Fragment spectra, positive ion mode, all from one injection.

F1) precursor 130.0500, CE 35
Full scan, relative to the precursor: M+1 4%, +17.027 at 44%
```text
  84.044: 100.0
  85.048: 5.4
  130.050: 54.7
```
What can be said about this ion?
Ion formula C5H8NO3+; adduct and structure open. Class: Carboxylic acids and derivatives. Possibly formed in the source. It comes off at 6.8 min.
Peaks: 130.050: precursor; 84.044: C4H6NO+ loss of CH2O2

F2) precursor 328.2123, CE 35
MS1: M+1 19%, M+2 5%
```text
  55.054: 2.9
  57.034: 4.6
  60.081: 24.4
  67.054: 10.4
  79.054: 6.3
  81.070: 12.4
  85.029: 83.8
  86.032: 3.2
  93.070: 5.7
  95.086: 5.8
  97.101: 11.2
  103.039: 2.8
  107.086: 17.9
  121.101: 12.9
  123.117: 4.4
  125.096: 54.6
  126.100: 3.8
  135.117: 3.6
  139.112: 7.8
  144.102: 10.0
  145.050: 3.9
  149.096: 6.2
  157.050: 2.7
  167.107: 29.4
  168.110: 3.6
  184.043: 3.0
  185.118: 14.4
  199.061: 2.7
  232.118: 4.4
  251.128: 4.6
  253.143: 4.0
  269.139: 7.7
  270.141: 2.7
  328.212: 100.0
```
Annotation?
Level 3: CAR 10:2;O | C17H29NO5 | [M+H]+. It comes off at 6.8 min.
Peaks: 328.212: precursor; 269.139: C14H21O5+ loss of C3H9N; 253.143: C14H21O4+ loss of C3H9NO; 251.128: C14H19O4+ loss of C3H11NO; 232.118: C10H18NO5+ loss of C7H12; 185.118: C10H17O3+; 167.107: C10H15O2+; 149.096: C10H13O+; 145.050: C6H9O4+; 144.102: C7H14NO2+; 139.112: C9H15O+; 135.117: C10H15+; 125.096: C8H13O+; 123.117: C9H15+; 121.101: C9H13+; 107.086: C8H11+; 97.101: C7H13+; 95.086: C7H11+; 93.070: C7H9+; 85.029: C4H5O2+; 81.070: C6H9+; 79.054: C6H7+; 67.054: C5H7+; 60.081: C3H10N+; 57.034: C3H5O+

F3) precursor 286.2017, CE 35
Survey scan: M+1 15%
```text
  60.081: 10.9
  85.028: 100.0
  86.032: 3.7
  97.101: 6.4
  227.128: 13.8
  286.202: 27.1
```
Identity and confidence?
Ion formula C15H28NO4+; adduct and structure open. Class: Fatty Acyls. It comes off at 6.8 min.
Peaks: 286.202: precursor; 227.128: C12H19O4+ loss of C3H9N; 97.101: C7H13+; 85.028: C4H5O2+; 60.081: C3H10N+

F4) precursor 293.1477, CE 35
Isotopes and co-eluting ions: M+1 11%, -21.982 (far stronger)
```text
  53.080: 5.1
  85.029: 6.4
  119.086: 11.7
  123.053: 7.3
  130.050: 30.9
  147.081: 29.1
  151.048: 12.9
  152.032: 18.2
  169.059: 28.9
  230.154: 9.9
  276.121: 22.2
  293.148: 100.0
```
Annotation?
Ion formula C13H22N2NaO4+; adduct and structure open. It comes off at 6.8 min.
Peaks: 293.148: precursor; 276.121: C13H19NNaO4+ loss of NH3; 169.059: C5H10N2NaO3+; 152.032: C5H7NNaO3+; 151.048: C5H8N2NaO2+; 147.081: C10H11O+; 130.050: C5H8NO3+; 123.053: C4H8N2NaO+; 119.086: C9H11+; 85.029: C4H5O2+

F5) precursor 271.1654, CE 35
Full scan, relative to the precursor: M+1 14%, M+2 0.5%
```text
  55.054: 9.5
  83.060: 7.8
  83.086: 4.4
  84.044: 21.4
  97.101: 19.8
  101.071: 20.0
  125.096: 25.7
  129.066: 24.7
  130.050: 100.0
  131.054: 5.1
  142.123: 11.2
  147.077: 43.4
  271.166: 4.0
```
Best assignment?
Likely formula C13H22N2O4 ([M+H]+, ion C13H23N2O4+). It comes off at 6.8 min.
Peaks: 271.166: precursor; 147.077: C5H11N2O3+; 142.123: C8H16NO+; 130.050: C5H8NO3+; 129.066: C5H9N2O2+; 125.096: C8H13O+; 101.071: C4H9N2O+; 97.101: C7H13+; 84.044: C4H6NO+; 83.086: C6H11+; 83.060: C4H7N2+; 55.054: C4H7+

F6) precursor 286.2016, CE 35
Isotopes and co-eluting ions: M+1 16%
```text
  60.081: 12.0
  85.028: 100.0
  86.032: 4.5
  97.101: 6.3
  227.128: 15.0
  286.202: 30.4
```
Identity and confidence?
Ion formula C15H28NO4+; adduct and structure open. It comes off at 6.8 min.
Peaks: 286.202: precursor; 227.128: C12H19O4+ loss of C3H9N; 97.101: C7H13+; 85.028: C4H5O2+; 60.081: C3H10N+

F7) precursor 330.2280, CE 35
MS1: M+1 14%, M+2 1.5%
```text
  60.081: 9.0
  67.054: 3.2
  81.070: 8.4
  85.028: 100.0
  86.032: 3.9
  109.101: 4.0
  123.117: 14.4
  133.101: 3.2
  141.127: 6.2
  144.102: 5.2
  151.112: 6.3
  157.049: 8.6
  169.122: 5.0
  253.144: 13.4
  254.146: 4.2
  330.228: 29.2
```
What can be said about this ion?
CAR 10:1;O, C17H31NO5, [M+H]+; acylcarnitine by its class-specific fragments. It comes off at 6.8 min.
Peaks: 330.228: precursor; 253.144: C14H21O4+ loss of C3H11NO; 169.122: C10H17O2+; 157.049: C7H9O4+; 151.112: C10H15O+; 144.102: C7H14NO2+; 141.127: C9H17O+; 123.117: C9H15+; 109.101: C8H13+; 85.028: C4H5O2+; 81.070: C6H9+; 60.081: C3H10N+

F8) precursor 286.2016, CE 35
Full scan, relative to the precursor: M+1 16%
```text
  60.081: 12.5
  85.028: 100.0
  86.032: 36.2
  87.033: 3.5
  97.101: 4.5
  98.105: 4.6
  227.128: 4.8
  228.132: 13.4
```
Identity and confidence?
acylcarnitine; CAR 8:1; C15H27NO4; [M+H]+. It comes off at 6.8 min.
Peaks: 227.128: C12H19O4+ loss of C3H9N; 97.101: C7H13+; 85.028: C4H5O2+; 60.081: C3H10N+

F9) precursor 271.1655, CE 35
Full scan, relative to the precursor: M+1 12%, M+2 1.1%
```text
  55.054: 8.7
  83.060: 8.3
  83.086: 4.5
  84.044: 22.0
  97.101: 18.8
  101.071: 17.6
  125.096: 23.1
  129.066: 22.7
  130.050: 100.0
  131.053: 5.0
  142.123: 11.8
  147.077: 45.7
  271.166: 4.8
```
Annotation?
Likely formula C13H22N2O4 ([M+H]+, ion C13H23N2O4+). Class: Carboxylic acids and derivatives. It comes off at 6.8 min.
Peaks: 271.166: precursor; 147.077: C5H11N2O3+; 142.123: C8H16NO+; 130.050: C5H8NO3+; 129.066: C5H9N2O2+; 125.096: C8H13O+; 101.071: C4H9N2O+; 97.101: C7H13+; 84.044: C4H6NO+; 83.086: C6H11+; 83.060: C4H7N2+; 55.054: C4H7+

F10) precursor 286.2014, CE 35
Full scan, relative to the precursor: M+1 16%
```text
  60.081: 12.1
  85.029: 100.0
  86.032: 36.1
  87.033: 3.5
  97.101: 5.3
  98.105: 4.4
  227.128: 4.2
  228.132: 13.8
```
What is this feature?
Fragments are those of a acylcarnitine. Mass fits CAR 8:1, C15H27NO4, as [M+H]+. The chain is known only by its carbons and double bonds. It comes off at 6.8 min.
Peaks: 227.128: C12H19O4+ loss of C3H9N; 97.101: C7H13+; 85.029: C4H5O2+; 60.081: C3H10N+

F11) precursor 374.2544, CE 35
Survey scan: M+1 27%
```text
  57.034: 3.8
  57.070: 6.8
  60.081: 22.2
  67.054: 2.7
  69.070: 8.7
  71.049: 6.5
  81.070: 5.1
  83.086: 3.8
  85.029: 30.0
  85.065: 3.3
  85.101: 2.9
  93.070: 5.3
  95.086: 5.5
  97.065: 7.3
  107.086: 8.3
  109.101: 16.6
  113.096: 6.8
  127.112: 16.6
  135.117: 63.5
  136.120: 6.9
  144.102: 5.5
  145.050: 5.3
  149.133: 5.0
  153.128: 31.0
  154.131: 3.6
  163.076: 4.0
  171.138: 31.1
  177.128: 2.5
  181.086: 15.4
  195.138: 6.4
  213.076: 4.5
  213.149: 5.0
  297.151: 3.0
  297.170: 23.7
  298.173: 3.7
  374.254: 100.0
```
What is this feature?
acylcarnitine; CAR 12:1;O2; C19H35NO6; [M+H]+. Only the carbons, unsaturation and extra oxygens of the chain are known. It comes off at 6.8 min.
Peaks: 374.254: precursor; 297.170: C16H25O5+ loss of C3H11NO; 213.149: C12H21O3+; 195.138: C12H19O2+; 181.086: C10H13O3+; 171.138: C10H19O2+; 163.076: C10H11O2+; 153.128: C10H17O+; 149.133: C11H17+; 145.050: C6H9O4+; 144.102: C7H14NO2+; 135.117: C10H15+; 127.112: C8H15O+; 113.096: C7H13O+; 109.101: C8H13+; 107.086: C8H11+; 97.065: C6H9O+; 95.086: C7H11+; 93.070: C7H9+; 85.101: C6H13+; 85.065: C5H9O+; 85.029: C4H5O2+; 83.086: C6H11+; 81.070: C6H9+; 71.049: C4H7O+; 69.070: C5H9+; 67.054: C5H7+; 60.081: C3H10N+; 57.070: C4H9+; 57.034: C3H5O+

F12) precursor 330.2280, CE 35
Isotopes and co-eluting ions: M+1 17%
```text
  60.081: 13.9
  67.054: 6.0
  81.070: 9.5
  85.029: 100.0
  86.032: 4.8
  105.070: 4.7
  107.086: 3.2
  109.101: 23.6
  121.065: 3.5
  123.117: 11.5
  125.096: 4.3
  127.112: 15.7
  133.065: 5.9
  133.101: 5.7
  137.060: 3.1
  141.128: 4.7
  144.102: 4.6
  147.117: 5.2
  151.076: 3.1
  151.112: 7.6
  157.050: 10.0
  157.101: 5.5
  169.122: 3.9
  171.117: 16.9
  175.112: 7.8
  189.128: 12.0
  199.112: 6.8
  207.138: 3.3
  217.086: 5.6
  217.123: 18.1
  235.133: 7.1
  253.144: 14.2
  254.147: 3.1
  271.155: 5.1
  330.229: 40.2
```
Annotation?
[M+H]+ of CAR 10:1;O, C17H31NO5 (rule-based lipid annotation). It comes off at 6.8 min.
Peaks: 330.229: precursor; 271.155: C14H23O5+ loss of C3H9N; 253.144: C14H21O4+ loss of C3H11NO; 235.133: C14H19O3+ loss of C3H13NO2; 217.123: C14H17O2+; 199.112: C14H15O+; 175.112: C12H15O+; 171.117: C13H15+; 157.101: C12H13+; 157.050: C7H9O4+; 151.112: C10H15O+; 147.117: C11H15+; 144.102: C7H14NO2+; 141.128: C9H17O+; 133.101: C10H13+; 133.065: C9H9O+; 127.112: C8H15O+; 125.096: C8H13O+; 123.117: C9H15+; 109.101: C8H13+; 105.070: C8H9+; 85.029: C4H5O2+; 81.070: C6H9+; 67.054: C5H7+; 60.081: C3H10N+

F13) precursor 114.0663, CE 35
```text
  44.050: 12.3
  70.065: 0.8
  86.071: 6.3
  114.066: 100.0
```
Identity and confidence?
Likely formula C4H7N3O ([M+H]+, ion C4H8N3O+). It comes off at 6.8 min.
Peaks: 114.066: precursor; 86.071: C3H8N3+ loss of CO; 44.050: C2H6N+ loss of C2H2N2O
Ranked candidates for C4H7N3O [M+H]+: 0.33 Creatinine, CN1CC(=O)NC1=N; 0.67 something else

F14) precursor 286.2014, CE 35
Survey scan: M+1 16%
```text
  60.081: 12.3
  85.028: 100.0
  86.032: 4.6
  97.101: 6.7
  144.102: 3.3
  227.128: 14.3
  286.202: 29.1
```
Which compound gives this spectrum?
Ion formula C15H28NO4+; adduct and structure open. It comes off at 6.9 min.
Peaks: 286.202: precursor; 227.128: C12H19O4+ loss of C3H9N; 97.101: C7H13+; 85.028: C4H5O2+; 60.081: C3H10N+

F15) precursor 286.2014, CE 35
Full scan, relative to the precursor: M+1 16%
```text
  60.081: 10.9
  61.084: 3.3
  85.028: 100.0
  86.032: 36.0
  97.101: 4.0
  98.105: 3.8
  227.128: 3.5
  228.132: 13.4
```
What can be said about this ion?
Fragments are those of a acylcarnitine. Mass fits CAR 8:1, C15H27NO4, as [M+H]+. Double-bond position and branching are not determined. It comes off at 6.9 min.
Peaks: 97.101: C7H13+; 85.028: C4H5O2+; 60.081: C3H10N+

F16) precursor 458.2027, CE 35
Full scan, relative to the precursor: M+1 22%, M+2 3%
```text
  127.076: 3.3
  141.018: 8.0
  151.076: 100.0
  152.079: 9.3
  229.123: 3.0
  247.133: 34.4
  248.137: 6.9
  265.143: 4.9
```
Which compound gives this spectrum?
Likely formula C21H28O10 ([M+NH4]+, ion C21H32NO10+). It comes off at 6.9 min.
Peaks: 265.143: C15H21O4+; 247.133: C15H19O3+; 151.076: C9H11O2+; 141.018: C6H5O4+
Ranked candidates for C21H28O10 [M+NH4]+: 0.45 gamma-CEHC glucuronide, Cc1c(OC2OC(C(=O)O)C(O)C(O)C2O)cc2c(c1C)OC(C)(CCC(=O)O)CC2; 0.55 something else

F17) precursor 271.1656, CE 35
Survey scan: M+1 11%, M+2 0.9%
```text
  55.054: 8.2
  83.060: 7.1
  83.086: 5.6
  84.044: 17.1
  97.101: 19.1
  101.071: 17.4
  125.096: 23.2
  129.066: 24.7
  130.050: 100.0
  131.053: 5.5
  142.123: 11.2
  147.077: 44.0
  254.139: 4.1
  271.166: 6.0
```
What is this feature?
Likely formula C13H22N2O4 ([M+H]+, ion C13H23N2O4+). Class: Carboxylic acids and derivatives. It comes off at 6.9 min.
Peaks: 271.166: precursor; 254.139: C13H20NO4+ loss of NH3; 147.077: C5H11N2O3+; 142.123: C8H16NO+; 130.050: C5H8NO3+; 129.066: C5H9N2O2+; 125.096: C8H13O+; 101.071: C4H9N2O+; 97.101: C7H13+; 84.044: C4H6NO+; 83.086: C6H11+; 83.060: C4H7N2+; 55.054: C4H7+

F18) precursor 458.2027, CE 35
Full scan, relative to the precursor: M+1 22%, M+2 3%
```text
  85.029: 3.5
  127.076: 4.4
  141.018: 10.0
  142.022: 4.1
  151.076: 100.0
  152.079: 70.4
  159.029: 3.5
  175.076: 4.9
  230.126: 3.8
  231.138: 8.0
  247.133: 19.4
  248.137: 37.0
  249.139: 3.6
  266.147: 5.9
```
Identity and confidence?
Likely formula C21H28O10 ([M+NH4]+, ion C21H32NO10+). It comes off at 6.9 min.
Peaks: 247.133: C15H19O3+; 231.138: C15H19O2+; 175.076: C11H11O2+; 151.076: C9H11O2+; 141.018: C6H5O4+; 127.076: C7H11O2+
Ranked candidates for C21H28O10 [M+NH4]+: 0.18 gamma-CEHC glucuronide, Cc1c(OC2OC(C(=O)O)C(O)C(O)C2O)cc2c(c1C)OC(C)(CCC(=O)O)CC2; 0.82 something else

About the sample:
Acquired on: Thermo Orbitrap Exploris 480
Study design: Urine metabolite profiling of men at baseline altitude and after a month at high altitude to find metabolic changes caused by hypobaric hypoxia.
Run type: pooled QC
Sample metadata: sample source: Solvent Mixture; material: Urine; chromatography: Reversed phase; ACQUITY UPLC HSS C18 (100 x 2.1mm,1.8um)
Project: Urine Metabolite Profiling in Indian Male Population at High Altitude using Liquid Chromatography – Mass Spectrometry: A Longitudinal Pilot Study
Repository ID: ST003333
